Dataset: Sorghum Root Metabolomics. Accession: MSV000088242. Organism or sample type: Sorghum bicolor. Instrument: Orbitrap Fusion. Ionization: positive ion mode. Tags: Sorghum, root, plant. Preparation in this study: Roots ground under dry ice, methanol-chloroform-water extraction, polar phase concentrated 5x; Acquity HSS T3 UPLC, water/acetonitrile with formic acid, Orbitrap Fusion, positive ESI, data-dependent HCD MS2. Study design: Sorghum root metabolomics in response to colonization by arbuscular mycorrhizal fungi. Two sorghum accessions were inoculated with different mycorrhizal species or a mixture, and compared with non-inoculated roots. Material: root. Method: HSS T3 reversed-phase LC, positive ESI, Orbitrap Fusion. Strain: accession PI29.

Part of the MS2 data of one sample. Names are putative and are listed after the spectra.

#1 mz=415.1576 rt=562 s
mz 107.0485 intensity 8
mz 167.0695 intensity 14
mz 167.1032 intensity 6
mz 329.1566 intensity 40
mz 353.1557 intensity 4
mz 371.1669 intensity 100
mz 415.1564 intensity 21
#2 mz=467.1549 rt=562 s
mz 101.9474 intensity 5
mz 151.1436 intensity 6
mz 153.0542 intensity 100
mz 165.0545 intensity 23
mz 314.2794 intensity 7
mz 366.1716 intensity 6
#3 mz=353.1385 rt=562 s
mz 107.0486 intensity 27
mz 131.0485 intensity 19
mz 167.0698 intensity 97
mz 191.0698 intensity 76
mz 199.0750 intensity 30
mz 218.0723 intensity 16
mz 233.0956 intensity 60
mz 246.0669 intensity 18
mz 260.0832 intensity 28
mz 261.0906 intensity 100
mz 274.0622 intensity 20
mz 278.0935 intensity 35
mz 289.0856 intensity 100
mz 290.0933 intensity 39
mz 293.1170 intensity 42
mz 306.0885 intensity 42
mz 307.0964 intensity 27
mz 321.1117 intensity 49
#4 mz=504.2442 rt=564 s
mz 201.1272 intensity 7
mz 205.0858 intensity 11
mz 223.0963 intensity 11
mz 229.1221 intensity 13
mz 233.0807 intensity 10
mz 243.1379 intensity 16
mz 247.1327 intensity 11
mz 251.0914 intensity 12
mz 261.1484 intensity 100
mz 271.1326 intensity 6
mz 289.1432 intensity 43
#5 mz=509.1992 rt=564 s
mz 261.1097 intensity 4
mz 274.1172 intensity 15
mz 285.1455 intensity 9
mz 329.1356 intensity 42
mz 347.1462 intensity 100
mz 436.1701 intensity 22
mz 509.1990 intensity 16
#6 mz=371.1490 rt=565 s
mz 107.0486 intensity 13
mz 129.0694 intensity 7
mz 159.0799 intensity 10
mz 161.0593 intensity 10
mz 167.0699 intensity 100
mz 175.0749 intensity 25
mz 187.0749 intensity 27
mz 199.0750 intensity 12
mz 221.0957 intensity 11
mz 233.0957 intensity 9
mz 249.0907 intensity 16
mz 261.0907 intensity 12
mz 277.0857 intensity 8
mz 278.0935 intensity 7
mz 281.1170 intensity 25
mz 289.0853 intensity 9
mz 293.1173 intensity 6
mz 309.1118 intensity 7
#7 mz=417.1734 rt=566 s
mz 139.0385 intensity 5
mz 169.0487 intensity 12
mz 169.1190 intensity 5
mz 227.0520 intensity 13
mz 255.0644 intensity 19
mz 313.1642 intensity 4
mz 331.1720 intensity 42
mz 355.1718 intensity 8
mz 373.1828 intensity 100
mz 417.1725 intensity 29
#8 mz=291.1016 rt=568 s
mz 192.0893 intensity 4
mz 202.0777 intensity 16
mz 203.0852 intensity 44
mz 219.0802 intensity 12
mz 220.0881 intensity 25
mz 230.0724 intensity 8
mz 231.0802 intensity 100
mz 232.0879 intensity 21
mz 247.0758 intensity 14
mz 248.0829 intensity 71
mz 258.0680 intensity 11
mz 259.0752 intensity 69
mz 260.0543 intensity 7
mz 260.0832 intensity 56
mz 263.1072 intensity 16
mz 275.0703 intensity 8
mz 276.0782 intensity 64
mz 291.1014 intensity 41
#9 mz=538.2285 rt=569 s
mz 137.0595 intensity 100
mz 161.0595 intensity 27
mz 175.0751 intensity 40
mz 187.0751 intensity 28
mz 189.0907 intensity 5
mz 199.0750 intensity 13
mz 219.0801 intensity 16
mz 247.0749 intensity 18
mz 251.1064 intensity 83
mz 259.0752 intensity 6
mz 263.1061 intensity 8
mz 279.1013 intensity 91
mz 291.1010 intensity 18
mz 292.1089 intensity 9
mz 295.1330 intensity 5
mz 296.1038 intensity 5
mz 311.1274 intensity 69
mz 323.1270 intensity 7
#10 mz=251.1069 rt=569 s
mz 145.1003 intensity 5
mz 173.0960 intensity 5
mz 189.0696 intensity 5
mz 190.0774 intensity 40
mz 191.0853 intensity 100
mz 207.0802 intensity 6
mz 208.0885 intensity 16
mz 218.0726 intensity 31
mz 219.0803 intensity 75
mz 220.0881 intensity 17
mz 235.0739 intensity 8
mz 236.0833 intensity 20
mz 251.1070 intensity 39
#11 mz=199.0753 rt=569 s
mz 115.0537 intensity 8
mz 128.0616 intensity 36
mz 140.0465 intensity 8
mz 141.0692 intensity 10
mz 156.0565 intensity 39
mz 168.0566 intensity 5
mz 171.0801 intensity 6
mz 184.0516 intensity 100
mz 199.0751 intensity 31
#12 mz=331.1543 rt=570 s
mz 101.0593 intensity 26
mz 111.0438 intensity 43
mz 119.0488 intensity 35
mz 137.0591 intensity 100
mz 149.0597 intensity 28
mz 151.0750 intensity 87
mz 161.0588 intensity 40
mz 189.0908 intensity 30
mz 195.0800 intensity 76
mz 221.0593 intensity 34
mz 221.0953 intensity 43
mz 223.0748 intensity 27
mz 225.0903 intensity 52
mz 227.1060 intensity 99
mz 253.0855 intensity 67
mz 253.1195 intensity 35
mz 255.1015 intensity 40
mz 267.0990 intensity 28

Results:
1 (415.1576): Likely formula C17H28O10 ([M+Na]+, ion C17H28NaO10+).
2 (467.1549): The ion is C22H27O11+. Likely class: Flavonoids.
3 (353.1385): The ion is C21H21O5+.
4 (504.2442): Likely formula C23H34O11 ([M+NH4]+, ion C23H38NO11+).
5 (509.1992): Likely formula C23H34O11 ([M+Na]+, ion C23H34NaO11+).
6 (371.1490): Best ion formula, uncertain: C21H23O6+.
7 (417.1734): Peaks explained: 373.1828 C16H30NaO8+, 331.1720 C14H28NaO7+, 227.0520 C8H12NaO6+, 169.0487 C8H9O4+. Likely formula C17H30O10 ([M+Na]+, ion C17H30NaO10+).
8 (291.1016): Peaks explained: 275.0703 C18H11O3+, 259.0752 C18H11O2+, 231.0802 C17H11O+, 219.0802 C16H11O+, 203.0852 C16H11+. The ion is C19H15O3+.
9 (538.2285): Assigned ions: 279.1013 C18H15O3+, 137.0595 C8H9O2+. Level 3: C26H32O11 | [M+NH4]+ | Dehydrodiconiferyl alcohol 4-O-beta-D-glucopyranoside or isomer | c1(OC2OC(CO)C(O)C(O)C2O)ccc(C2Oc3c(OC)cc(C=CCO)cc3C2CO)cc1OC
10 (251.1069): The ion is C17H15O2+.
11 (199.0753): Main product ions: 171.0801 C12H11O+, 141.0692 C11H9+, 115.0537 C9H7+. The ion is C13H11O2+.
12 (331.1543): Likely formula C19H22O5 ([M+H]+, ion C19H23O5+).
